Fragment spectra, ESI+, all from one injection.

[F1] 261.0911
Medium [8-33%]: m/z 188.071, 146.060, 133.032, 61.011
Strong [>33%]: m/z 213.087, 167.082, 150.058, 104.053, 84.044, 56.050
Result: Formula C10H16N2O4S, ion [M+H]+. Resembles PyroGlu-Met (CSCCC(NC(=O)C1CCC(=O)N1)C(=O)O) but not peak for peak; possibly an isomer. It comes off at 183 s.
Peak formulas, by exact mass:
- 213.087 = C9H13N2O4+ (CH4S lost)
- 167.082 = C8H11N2O2+ (C2H6O2S lost)
- 150.058 = C5H12NO2S+
- 133.032 = C5H9O2S+
- 104.053 = C4H10NS+
- 84.044 = C4H6NO+

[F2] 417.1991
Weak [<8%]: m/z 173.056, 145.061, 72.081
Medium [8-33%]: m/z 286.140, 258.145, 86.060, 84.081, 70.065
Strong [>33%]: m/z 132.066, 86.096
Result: C17H29N4O8+; most likely C17H28N4O8 as [M+H]+. No structure assigned. Confidence 0.91. It comes off at 186 s.
Peak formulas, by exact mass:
- 286.140 = C12H20N3O5+
- 258.145 = C11H20N3O4+
- 173.056 = C6H9N2O4+
- 145.061 = C5H9N2O3+
- 132.066 = C5H10NO3+
- 86.096 = C5H12N+
- 86.060 = C4H8NO+
- 84.081 = C5H10N+
- 72.081 = C4H10N+
- 70.065 = C4H8N+

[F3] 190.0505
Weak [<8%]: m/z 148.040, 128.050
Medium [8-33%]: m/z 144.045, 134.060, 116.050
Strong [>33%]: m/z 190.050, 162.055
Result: Ion formula C10H8NO3+; adduct and structure open. Confidence 1.00. It comes off at 190 s.
Peak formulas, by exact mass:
- 190.050 = precursor
- 162.055 = C9H8NO2+ (CO lost)
- 144.045 = C9H6NO+ (CH2O2 lost)
- 134.060 = C8H8NO+ (C2O2 lost)
- 116.050 = C8H6N+ (C2H2O3 lost)

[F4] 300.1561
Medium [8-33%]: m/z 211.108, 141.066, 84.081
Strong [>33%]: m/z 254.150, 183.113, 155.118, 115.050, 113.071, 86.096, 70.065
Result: Ion formula C13H22N3O5+; adduct and structure open. Another ion of the same compound would help confirm this. Confidence 0.91. It comes off at 194 s.
Peak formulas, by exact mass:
- 254.150 = C12H20N3O3+ (CH2O2 lost)
- 211.108 = C10H15N2O3+ (C3H7NO2 lost)
- 183.113 = C9H15N2O2+
- 155.118 = C8H15N2O+
- 141.066 = C6H9N2O2+
- 115.050 = C4H7N2O2+
- 113.071 = C5H9N2O+
- 86.096 = C5H12N+
- 84.081 = C5H10N+
- 70.065 = C4H8N+

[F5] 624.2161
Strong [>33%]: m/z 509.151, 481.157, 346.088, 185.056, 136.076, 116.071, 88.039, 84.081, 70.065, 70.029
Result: C26H34N5O13+; most likely C26H33N5O13 as [M+H]+. No structure assigned. Confidence 0.99. It comes off at 194 s.
Peak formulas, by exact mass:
- 509.151 = C21H25N4O11+
- 481.157 = C20H25N4O10+
- 346.088 = C12H16N3O9+
- 185.056 = C7H9N2O4+
- 136.076 = C8H10NO+
- 116.071 = C5H10NO2+
- 88.039 = C3H6NO2+
- 84.081 = C5H10N+
- 70.065 = C4H8N+
- 70.029 = C3H4NO+

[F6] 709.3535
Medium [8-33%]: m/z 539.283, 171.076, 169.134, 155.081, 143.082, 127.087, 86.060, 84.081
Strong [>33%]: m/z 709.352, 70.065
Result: C31H49N8O11+; most likely C31H48N8O11 as [M+H]+. No structure assigned. Confidence 0.94. It comes off at 195 s.
Peak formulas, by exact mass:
- 709.352 = precursor
- 539.283 = C24H39N6O8+
- 171.076 = C7H11N2O3+
- 169.134 = C9H17N2O+
- 155.081 = C7H11N2O2+
- 143.082 = C6H11N2O2+
- 127.087 = C6H11N2O+
- 86.060 = C4H8NO+
- 84.081 = C5H10N+
- 70.065 = C4H8N+

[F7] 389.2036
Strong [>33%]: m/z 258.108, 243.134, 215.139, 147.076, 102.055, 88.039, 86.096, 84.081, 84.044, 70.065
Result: C16H29N4O7+; most likely C16H28N4O7 as [M+H]+. No structure assigned. Confidence 0.98. It comes off at 195 s.
Ranked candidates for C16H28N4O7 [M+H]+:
- Ile-Glu-Gln, CCC(C)C(N)C(=O)NC(CCC(=O)O)C(=O)NC(CCC(N)=O)C(=O)O, p=7%
- Leu-Glu-Gln, CC(C)CC(N)C(=O)NC(CCC(=O)O)C(=O)NC(CCC(N)=O)C(=O)O, p=5%
- something else, p=88%
Peak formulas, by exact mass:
- 258.108 = C10H16N3O5+
- 243.134 = C11H19N2O4+
- 215.139 = C10H19N2O3+
- 147.076 = C5H11N2O3+
- 102.055 = C4H8NO2+
- 88.039 = C3H6NO2+
- 86.096 = C5H12N+
- 84.081 = C5H10N+
- 84.044 = C4H6NO+
- 70.065 = C4H8N+

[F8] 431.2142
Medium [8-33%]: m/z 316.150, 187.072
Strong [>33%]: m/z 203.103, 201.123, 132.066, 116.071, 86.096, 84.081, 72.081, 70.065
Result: C18H31N4O8+; most likely C18H30N4O8 as [M+H]+. No structure assigned. Confidence 0.99. It comes off at 196 s.
Peak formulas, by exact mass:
- 316.150 = C13H22N3O6+
- 203.103 = C8H15N2O4+
- 201.123 = C9H17N2O3+
- 187.072 = C7H11N2O4+
- 132.066 = C5H10NO3+
- 116.071 = C5H10NO2+
- 86.096 = C5H12N+
- 84.081 = C5H10N+
- 72.081 = C4H10N+
- 70.065 = C4H8N+

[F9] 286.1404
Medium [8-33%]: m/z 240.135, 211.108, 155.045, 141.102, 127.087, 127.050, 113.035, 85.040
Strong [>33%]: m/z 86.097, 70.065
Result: Ion formula probably C12H20N3O5+. Confidence 0.52. It comes off at 198 s.
Peak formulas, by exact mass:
- 240.135 = C11H18N3O3+ (CH2O2 lost)
- 211.108 = C10H15N2O3+ (C2H5NO2 lost)
- 155.045 = C6H7N2O3+
- 141.102 = C7H13N2O+
- 127.087 = C6H11N2O+
- 127.050 = C5H7N2O2+
- 113.035 = C4H5N2O2+
- 86.097 = C5H12N+
- 85.040 = C3H5N2O+
- 70.065 = C4H8N+

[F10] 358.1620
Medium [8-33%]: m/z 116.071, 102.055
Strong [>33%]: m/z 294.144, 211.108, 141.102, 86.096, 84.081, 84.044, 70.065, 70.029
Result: Ion formula C15H24N3O7+; adduct and structure open. Confidence 0.99. It comes off at 200 s.
Peak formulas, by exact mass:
- 294.144 = C14H20N3O4+ (CH2O2 + H2O lost)
- 211.108 = C10H15N2O3+
- 141.102 = C7H13N2O+
- 116.071 = C5H10NO2+
- 102.055 = C4H8NO2+
- 86.096 = C5H12N+
- 84.081 = C5H10N+
- 84.044 = C4H6NO+
- 70.065 = C4H8N+
- 70.029 = C3H4NO+

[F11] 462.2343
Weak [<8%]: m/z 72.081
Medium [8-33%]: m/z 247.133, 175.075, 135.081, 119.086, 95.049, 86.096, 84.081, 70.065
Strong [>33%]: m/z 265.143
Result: Ion formula C21H36NO10+; adduct and structure open. Confidence 0.99. It comes off at 201 s.
Peak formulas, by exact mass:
- 265.143 = C15H21O4+
- 247.133 = C15H19O3+
- 175.075 = C11H11O2+
- 135.081 = C9H11O+
- 119.086 = C9H11+
- 95.049 = C6H7O+

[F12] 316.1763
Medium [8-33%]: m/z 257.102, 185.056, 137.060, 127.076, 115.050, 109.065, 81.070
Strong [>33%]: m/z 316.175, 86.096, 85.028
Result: acylcarnitine; CAR 8:2;O2; C15H25NO6; [M+H]+. It comes off at 201 s.
Peak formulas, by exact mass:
- 316.175 = precursor
- 257.102 = C12H17O6+ (C3H9N lost)
- 137.060 = C8H9O2+
- 127.076 = C7H11O2+
- 109.065 = C7H9O+
- 86.096 = C5H12N+
- 85.028 = C4H5O2+
- 81.070 = C6H9+

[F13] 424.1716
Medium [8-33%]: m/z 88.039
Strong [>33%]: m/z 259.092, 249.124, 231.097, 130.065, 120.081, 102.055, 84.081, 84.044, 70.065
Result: C19H26N3O8+; most likely C19H25N3O8 as [M+H]+. No structure assigned. Confidence 0.99. It comes off at 208 s.
Peak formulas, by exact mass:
- 259.092 = C10H15N2O6+
- 249.124 = C13H17N2O3+
- 231.097 = C9H15N2O5+
- 130.065 = C9H8N+
- 120.081 = C8H10N+
- 102.055 = C4H8NO2+
- 88.039 = C3H6NO2+
- 84.081 = C5H10N+
- 84.044 = C4H6NO+
- 70.065 = C4H8N+

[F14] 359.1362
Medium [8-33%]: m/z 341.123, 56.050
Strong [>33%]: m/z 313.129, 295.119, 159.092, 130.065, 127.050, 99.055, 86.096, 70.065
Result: C17H19N4O5+; most likely C17H18N4O5 as [M+H]+. No structure assigned. Confidence 0.94. It comes off at 208 s.
Ranked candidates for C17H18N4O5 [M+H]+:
- CN1CC(=O)N(CC(=O)NC(Cc2c[nH]c3ccccc23)C(=O)O)C1=O (in silico), p=9%
- CC1NC(=O)N(CC(=O)NC(Cc2c[nH]c3ccccc23)C(=O)O)C1=O (in silico), p=3%
- something else, p=88%
Peak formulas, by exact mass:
- 313.129 = C16H17N4O3+ (CH2O2 lost)
- 295.119 = C16H15N4O2+ (CH2O2 + H2O lost)
- 159.092 = C10H11N2+
- 130.065 = C9H8N+
- 127.050 = C5H7N2O2+
- 99.055 = C4H7N2O+
- 86.096 = C5H12N+
- 70.065 = C4H8N+
- 56.050 = C3H6N+

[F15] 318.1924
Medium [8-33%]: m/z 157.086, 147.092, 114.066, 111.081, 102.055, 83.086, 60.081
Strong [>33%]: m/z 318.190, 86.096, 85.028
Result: acylcarnitine; CAR 8:1;O2; C15H27NO6; [M+H]+. It comes off at 209 s.
Peak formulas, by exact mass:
- 318.190 = precursor
- 157.086 = C8H13O3+
- 111.081 = C7H11O+
- 102.055 = C4H8NO2+
- 86.096 = C5H12N+
- 85.028 = C4H5O2+
- 83.086 = C6H11+
- 60.081 = C3H10N+

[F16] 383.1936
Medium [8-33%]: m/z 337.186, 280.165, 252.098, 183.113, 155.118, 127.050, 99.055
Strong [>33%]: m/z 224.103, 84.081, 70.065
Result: Ion formula C17H27N4O6+; adduct and structure open. Another ion of the same compound would help confirm this. Confidence 0.91. It comes off at 209 s.
Peak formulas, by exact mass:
- 280.165 = C14H22N3O3+
- 252.098 = C11H14N3O4+
- 224.103 = C10H14N3O3+
- 183.113 = C9H15N2O2+
- 155.118 = C8H15N2O+
- 127.050 = C5H7N2O2+
- 99.055 = C4H7N2O+
- 84.081 = C5H10N+
- 70.065 = C4H8N+

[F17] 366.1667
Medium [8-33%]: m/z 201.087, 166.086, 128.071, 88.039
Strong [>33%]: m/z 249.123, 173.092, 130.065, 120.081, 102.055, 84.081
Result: C17H24N3O6+; most likely C17H23N3O6 as [M+H]+. No structure assigned. Confidence 0.99. It comes off at 213 s.
Peak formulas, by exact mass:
- 249.123 = C13H17N2O3+
- 201.087 = C8H13N2O4+
- 173.092 = C7H13N2O3+
- 166.086 = C9H12NO2+
- 130.065 = C9H8N+
- 128.071 = C6H10NO2+
- 120.081 = C8H10N+
- 102.055 = C4H8NO2+
- 88.039 = C3H6NO2+
- 84.081 = C5H10N+

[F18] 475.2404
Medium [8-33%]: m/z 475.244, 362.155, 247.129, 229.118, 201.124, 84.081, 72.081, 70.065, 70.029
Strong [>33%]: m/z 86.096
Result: C20H35N4O9+; most likely C20H34N4O9 as [M+H]+. No structure assigned. Likely class: Polypeptides. Confidence 0.99. It comes off at 219 s.
Peak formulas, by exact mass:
- 475.244 = precursor
- 362.155 = C14H24N3O8+
- 247.129 = C10H19N2O5+
- 229.118 = C10H17N2O4+
- 201.124 = C9H17N2O3+
- 86.096 = C5H12N+
- 84.081 = C5H10N+
- 72.081 = C4H10N+
- 70.065 = C4H8N+
- 70.029 = C3H4NO+

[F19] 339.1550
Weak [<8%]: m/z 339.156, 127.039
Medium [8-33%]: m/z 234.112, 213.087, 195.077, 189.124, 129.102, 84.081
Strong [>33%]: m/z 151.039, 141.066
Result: C16H23N2O6+; most likely C16H22N2O6 as [M+H]+. No structure assigned. Likely class: Carboxylic acids and derivatives. Confidence 1.00. It comes off at 220 s.
Ranked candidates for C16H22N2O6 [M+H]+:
- COc1cccc(C(=O)NCCCCC(NC(C)=O)C(=O)O)c1O (in silico), p=6%
- COc1cc(C(=O)NCCCCC(NC(C)=O)C(=O)O)ccc1O (in silico), p=5%
- COc1ccc(O)c(C(=O)NCCCCC(NC(C)=O)C(=O)O)c1 (in silico), p=5%
- something else, p=84%
Peak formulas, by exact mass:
- 339.156 = precursor
- 234.112 = C13H16NO3+
- 213.087 = C9H13N2O4+
- 195.077 = C9H11N2O3+
- 189.124 = C8H17N2O3+
- 151.039 = C8H7O3+
- 141.066 = C6H9N2O2+
- 129.102 = C6H13N2O+
- 127.039 = C6H7O3+
- 84.081 = C5H10N+

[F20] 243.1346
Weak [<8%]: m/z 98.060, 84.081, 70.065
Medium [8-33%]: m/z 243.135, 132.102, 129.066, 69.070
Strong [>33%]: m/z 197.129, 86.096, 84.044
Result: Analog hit: Pyroglutamylvaline | CC(C)C(NC(=O)C1CCC(=O)N1)C(=O)O | [M+H]+ | delta +14.0157 | +CH2. That gives C11H18N2O4 ([M+H]+). Suggests one more CH2 (methylated form or homolog). The link is tentative. It comes off at 220 s.
Peak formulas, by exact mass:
- 243.135 = precursor
- 197.129 = C10H17N2O2+ (CH2O2 lost)
- 132.102 = C6H14NO2+
- 129.066 = C5H9N2O2+
- 98.060 = C5H8NO+
- 86.096 = C5H12N+
- 84.081 = C5H10N+
- 84.044 = C4H6NO+
- 70.065 = C4H8N+
- 69.070 = C5H9+

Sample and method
Source: Mus musculus
Mass spectrometer: Q Exactive
Study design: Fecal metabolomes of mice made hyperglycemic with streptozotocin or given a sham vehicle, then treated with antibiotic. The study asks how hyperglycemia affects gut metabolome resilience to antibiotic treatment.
Strain: C57BL/6J
Method: Q Exactive
Material: feces
Title: Hyperglycemic Gut Antibiotic Resilience
Accession: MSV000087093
